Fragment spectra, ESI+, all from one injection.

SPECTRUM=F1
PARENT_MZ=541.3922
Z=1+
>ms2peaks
57.033=540 (C3H5O+)
59.049=10000 (C3H7O+)
99.080=516 (C6H11O+)
115.075=975 (C6H11O2+)
117.091=9546 (C6H13O2+)
135.102=270
149.023=220
151.039=458
175.132=1699 (C9H19O3+)
193.049=413
233.174=318 (C12H25O4+)
417.136=221
Call: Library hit: PPG (9); C27H56O10; [M+H]+; CC(O)COC(C)COC(C)COC(C)COC(C)COC(C)COC(C)COC(C)COC(C)CO. (Organic oxygen compounds > Organooxygen compounds). Retention time: 13.8 min.

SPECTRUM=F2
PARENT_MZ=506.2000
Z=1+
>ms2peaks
89.080=866
91.952=771
128.992=912
149.023=3729 (C8H5O3+)
158.960=774
163.112=923 (C11H15O+)
193.049=10000 (C10H9O4+)
239.283=794
272.277=812
279.122=9342 (C15H19O5+)
300.206=784
338.027=834
341.065=2241
381.277=864
385.093=5630
403.100=992
448.197=877
471.162=3145 (C25H27O9+ (H2O + NH3 lost))
Call: Ion C25H32NO10+, likely [M+NH4]+ of C25H28O10; structure open. Confidence 0.91. Retention time: 13.9 min.

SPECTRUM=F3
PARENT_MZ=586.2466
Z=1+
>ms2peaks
59.049=3457 (C3H7O+)
103.075=1094 (C5H11O2+)
117.091=2795 (C6H13O2+)
131.070=10000 (C6H11O3+)
149.023=1624 (C8H5O3+)
193.049=3132 (C10H9O4+)
207.065=801 (C11H11O4+)
217.085=897 (C13H13O3+)
235.096=770 (C13H15O4+)
269.065=2097 (C12H13O7+)
279.122=814 (C15H19O5+)
293.140=786
295.118=1292
296.120=969
307.117=767 (C16H19O6+)
309.096=1659 (C15H17O7+)
323.147=910 (C17H23O6+)
337.128=4951 (C17H21O7+)
Call: Best ion formula, uncertain: C27H40NO13+. Confidence 0.65. Retention time: 14.0 min.

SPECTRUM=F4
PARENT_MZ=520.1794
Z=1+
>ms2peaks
149.023=6118 (C8H5O3+)
185.059=512 (C12H9O2+)
193.049=7383 (C10H9O4+)
207.065=219
229.086=218
247.095=527 (C14H15O4+)
249.076=366
255.086=230
267.086=231
293.102=8232 (C15H17O6+)
305.099=381
337.127=374
341.065=3369 (C18H13O7+)
385.091=10000 (C20H17O8+)
403.102=2712 (C20H19O9+)
403.173=363
404.176=663
520.187=2021
Call: Ion C25H30NO11+, likely [M+NH4]+ of C25H26O11; structure open. Confidence 0.97. Retention time: 13.7 min.

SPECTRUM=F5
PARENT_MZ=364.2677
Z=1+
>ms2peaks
57.033=5825 (C3H5O+)
59.049=878 (C3H7O+)
69.070=202
81.070=1078 (C6H9+)
97.065=843 (C6H9O+)
99.080=3982 (C6H11O+)
101.096=807 (C6H13O+)
115.075=7407 (C6H11O2+)
117.091=247
133.086=244
157.122=10000 (C9H17O2+)
191.126=253
215.164=286
Call: Ion C18H38NO6+, likely [M+NH4]+ of C18H34O6; structure open. Confidence 0.99. Retention time: 13.8 min.

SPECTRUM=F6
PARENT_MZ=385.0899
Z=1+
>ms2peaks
149.023=10000 (C8H5O3+)
193.049=339
341.065=3489 (C18H13O7+ (C2H4O lost))
359.076=221
385.091=1636 (C20H17O8+ (precursor))
Call: Ion formula C20H17O8+; adduct and structure open. Confidence 0.97. Retention time: 13.7 min.
Candidates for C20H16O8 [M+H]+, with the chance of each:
  O=C1OCCOC(=O)c2ccc(cc2)C(=O)OCCOC(=O)c2ccc1cc2 (0.30)
  O=C1OCCOC(=O)c2cccc(c2)C(=O)OCCOC(=O)c2cccc1c2 (0.09)
  O=C1OCCOC(=O)c2ccccc2C(=O)OCCOC(=O)c2ccccc21 (0.04)
  something else (0.57)

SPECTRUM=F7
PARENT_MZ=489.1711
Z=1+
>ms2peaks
149.023=316 (C8H5O3+)
184.074=117
207.064=179 (C11H11O4+)
225.073=642 (C9H14NaO5+)
235.096=459 (C13H15O4+)
255.084=114 (C10H16NaO6+)
257.078=751 (C13H14NaO4+)
265.071=75
275.088=230 (C13H16NaO5+)
305.100=97
323.144=166
351.178=102
373.088=2480 (C17H18NaO8+)
373.161=124 (C19H26NaO6+)
391.172=1078 (C19H28NaO7+ (C4H2O3 lost))
403.099=286 (C18H20NaO9+ (C5H10O lost))
417.245=80
489.172=10000 (C23H30NaO10+ (precursor))
Call: Ion C23H30NaO10+, likely [M+Na]+ of C23H30O10; structure open. Confidence 0.94. Retention time: 13.6 min.

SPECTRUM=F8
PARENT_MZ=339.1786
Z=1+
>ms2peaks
69.070=690 (C5H9+)
87.080=306
149.023=3845 (C8H5O3+)
167.034=8916 (C8H7O4+)
185.044=2024 (C8H9O5+)
208.060=202
235.096=656 (C13H15O4+)
253.107=10000 (C13H17O5+ (C5H10O lost))
339.177=1099 (C18H27O6+ (precursor))
Call: Ion formula C18H27O6+; adduct and structure open. Confidence 1.00. Retention time: 13.3 min.

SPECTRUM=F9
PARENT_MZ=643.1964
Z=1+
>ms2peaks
277.067=198
291.048=233
375.140=484 (C18H24NaO7+)
389.120=375 (C18H22NaO8+)
469.110=468 (C22H22NaO10+)
527.114=5269 (C24H24NaO12+)
528.120=177
541.167=151
585.193=1559 (C28H34NaO12+ (C2H2O2 lost))
643.198=10000 (C30H36NaO14+ (precursor))
Call: Ion C30H36NaO14+, likely [M+Na]+ of C30H36O14; structure open. Confidence 0.91. Retention time: 13.7 min.

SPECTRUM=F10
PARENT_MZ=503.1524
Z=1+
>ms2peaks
149.023=10000 (C8H5O3+)
185.059=522 (C12H9O2+)
193.049=7095 (C10H9O4+)
203.070=303
247.096=439 (C14H15O4+)
249.076=379
267.087=211
293.101=7114 (C15H17O6+)
341.065=5303 (C18H13O7+)
385.091=4111 (C20H17O8+)
403.101=1061 (C20H19O9+)
405.152=324
503.152=544 (C25H27O11+ (precursor))
Call: Ion formula C25H27O11+; adduct and structure open. Confidence 0.98. Retention time: 13.7 min.

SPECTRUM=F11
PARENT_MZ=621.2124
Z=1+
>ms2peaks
149.023=1366 (C8H5O3+)
193.049=539 (C10H9O4+)
227.052=598 (C8H12NaO6+)
241.032=1124 (C8H10NaO7+)
255.084=8867 (C10H16NaO6+)
295.080=593 (C14H15O7+)
309.132=598 (C16H21O6+)
341.066=611
353.156=2849 (C16H26NaO7+)
385.091=1552
389.120=3521 (C18H22NaO8+)
403.173=591
407.131=2703 (C18H24NaO9+)
429.116=657 (C20H22NaO9+)
505.130=5405 (C22H26NaO12+)
549.178=621
563.209=679
621.212=10000 (C28H38NaO14+ (precursor))
Call: Ion C28H38NaO14+, likely [M+Na]+ of C28H38O14; structure open. Class: Carboxylic acids and derivatives. Confidence 0.92. Retention time: 13.5 min.

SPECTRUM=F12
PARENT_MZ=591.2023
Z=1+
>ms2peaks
217.085=186 (C13H13O3+)
225.072=217 (C9H14NaO5+)
227.053=276 (C8H12NaO6+)
241.031=300 (C8H10NaO7+)
255.083=268 (C10H16NaO6+)
269.065=334 (C12H13O7+)
337.128=1194 (C17H21O7+)
359.110=320 (C17H20NaO7+)
377.120=1879 (C17H22NaO8+)
389.120=597 (C18H22NaO8+)
417.115=199 (C19H22NaO9+)
461.141=533 (C21H26NaO10+)
475.120=4194 (C21H24NaO11+)
476.123=197
519.183=794 (C24H32NaO11+ (C3H4O2 lost))
519.311=396
533.199=567 (C25H34NaO11+ (C2H2O2 lost))
591.203=10000 (C27H36NaO13+ (precursor))
Call: Ion C27H36NaO13+, likely [M+Na]+ of C27H36O13; structure open. Confidence 0.95. Retention time: 14.0 min.

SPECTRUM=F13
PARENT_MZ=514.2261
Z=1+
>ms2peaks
59.049=305
73.064=2493 (C4H9O+)
99.007=225
115.075=217
117.091=634 (C6H13O2+)
131.070=10000 (C6H11O3+)
145.086=424 (C7H13O3+)
149.023=406 (C8H5O3+)
157.049=911 (C7H9O4+)
163.038=316
189.054=247
189.112=245
207.065=491 (C11H11O4+)
228.159=286
283.081=395
323.112=1552 (C16H19O7+)
Call: Best ion formula, uncertain: C24H36NO11+. Confidence 0.53. Retention time: 13.8 min.

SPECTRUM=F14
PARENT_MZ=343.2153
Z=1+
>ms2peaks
158.096=78
263.153=61
287.154=97
313.169=3015 (C22H21N2+ (C2H6 lost))
327.185=1170 (C23H23N2+ (CH4 lost))
328.193=1416 (C23H24N2+•)
341.200=72
343.216=10000 (C24H27N2+ (precursor))
Call: Ion formula C24H27N2+; adduct and structure open. Confidence 1.00. Retention time: 13.8 min.

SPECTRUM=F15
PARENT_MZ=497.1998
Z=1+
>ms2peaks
59.049=860 (C3H7O+)
99.007=1410 (C4H3O3+)
117.091=223
149.023=5757 (C8H5O3+)
157.049=4817 (C7H9O4+)
189.054=1437 (C11H9O3+)
207.065=10000 (C11H11O4+)
247.096=985 (C14H15O4+)
265.106=571 (C14H17O5+)
305.065=883 (C15H13O7+)
323.148=6548 (C17H23O6+)
363.107=298
421.149=3296 (C21H25O9+ (C3H8O2 lost))
Call: Ion formula C24H33O11+; adduct and structure open. Confidence 0.93. Retention time: 13.8 min.

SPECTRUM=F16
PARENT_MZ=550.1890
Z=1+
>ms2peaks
97.064=203
117.054=292
131.070=214
149.023=7930 (C8H5O3+)
189.054=713 (C11H9O3+)
193.049=10000 (C10H9O4+)
207.065=7217 (C11H11O4+)
269.065=622 (C12H13O7+)
295.118=366
297.096=289
309.096=3701 (C15H17O7+)
323.112=2776 (C16H19O7+)
341.065=3906 (C18H13O7+)
355.081=2159 (C19H15O7+)
385.091=5645 (C20H17O8+)
403.102=1710 (C20H19O9+)
443.133=5215 (C23H23O9+)
Call: Ion C26H32NO12+, likely [M+NH4]+ of C26H28O12; structure open. Confidence 0.98. Retention time: 13.4 min.

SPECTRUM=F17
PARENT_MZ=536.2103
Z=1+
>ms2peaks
117.054=10000 (C5H9O3+)
135.065=612 (C5H11O4+)
149.023=6577 (C8H5O3+)
163.039=4204 (C9H7O3+)
193.049=8433 (C10H9O4+)
207.065=1691 (C11H11O4+)
251.091=1276 (C13H15O5+)
283.081=1517 (C13H15O7+)
295.118=1674 (C15H19O6+)
299.061=655 (C9H15O11+)
309.097=9272 (C15H17O7+)
341.066=3608
385.091=4429
403.101=828 (C20H19O9+)
417.118=2009 (C21H21O9+)
429.119=1277
443.133=1482 (C23H23O9+ (C3H11NO2 lost))
501.140=1527
Call: Ion C26H34NO11+, likely [M+NH4]+ of C26H30O11; structure open. Confidence 0.95. Retention time: 13.4 min.

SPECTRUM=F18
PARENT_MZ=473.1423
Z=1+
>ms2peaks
149.023=3567 (C8H5O3+)
175.039=682 (C10H7O3+)
193.049=2712 (C10H9O4+)
341.065=2986 (C18H13O7+)
359.075=2925 (C18H15O8+)
385.091=9458 (C20H17O8+ (C4H8O2 lost))
429.117=10000 (C22H21O9+ (C2H4O lost))
473.143=9263 (C24H25O10+ (precursor))
Call: Ion formula C24H25O10+; adduct and structure open. Confidence 0.96. Retention time: 13.4 min.

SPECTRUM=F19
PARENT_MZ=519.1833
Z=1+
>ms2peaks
117.054=281
149.023=7949 (C8H5O3+)
189.054=1801 (C11H9O3+)
193.049=4294 (C10H9O4+)
207.065=10000 (C11H11O4+)
233.080=515 (C13H13O4+)
255.086=1858 (C12H15O6+)
295.117=9443 (C15H19O6+)
305.100=325
341.065=1505 (C18H13O7+)
355.080=1134 (C19H15O7+)
385.091=1185 (C20H17O8+)
403.100=470 (C20H19O9+)
403.172=471
443.133=1169 (C23H23O9+ (C3H8O2 lost))
447.293=245
457.149=398
519.182=2424 (C26H31O11+ (precursor))
Call: Best ion formula, uncertain: C26H31O11+. Confidence 0.57. Retention time: 13.5 min.

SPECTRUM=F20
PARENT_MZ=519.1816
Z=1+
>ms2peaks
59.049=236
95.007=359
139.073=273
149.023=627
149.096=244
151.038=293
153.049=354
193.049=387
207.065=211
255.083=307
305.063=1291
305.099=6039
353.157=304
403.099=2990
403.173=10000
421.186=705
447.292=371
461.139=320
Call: Not annotated. Retention time: 13.9 min.

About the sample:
Source given for the study: environmental samples
Instrument: LTQ Orbitrap Elite
Study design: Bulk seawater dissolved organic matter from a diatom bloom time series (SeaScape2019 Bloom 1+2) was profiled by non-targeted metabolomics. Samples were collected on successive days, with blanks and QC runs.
Preparation in this study: 1 L bulk water filtered (0.2 um), dissolved organic matter extracted by solid phase extraction on PPL (200 mg); LTQ Orbitrap Elite LC-MS.
Material: bulk seawater dissolved organic matter
Extract: solid phase extraction, PPL 200 mg
Data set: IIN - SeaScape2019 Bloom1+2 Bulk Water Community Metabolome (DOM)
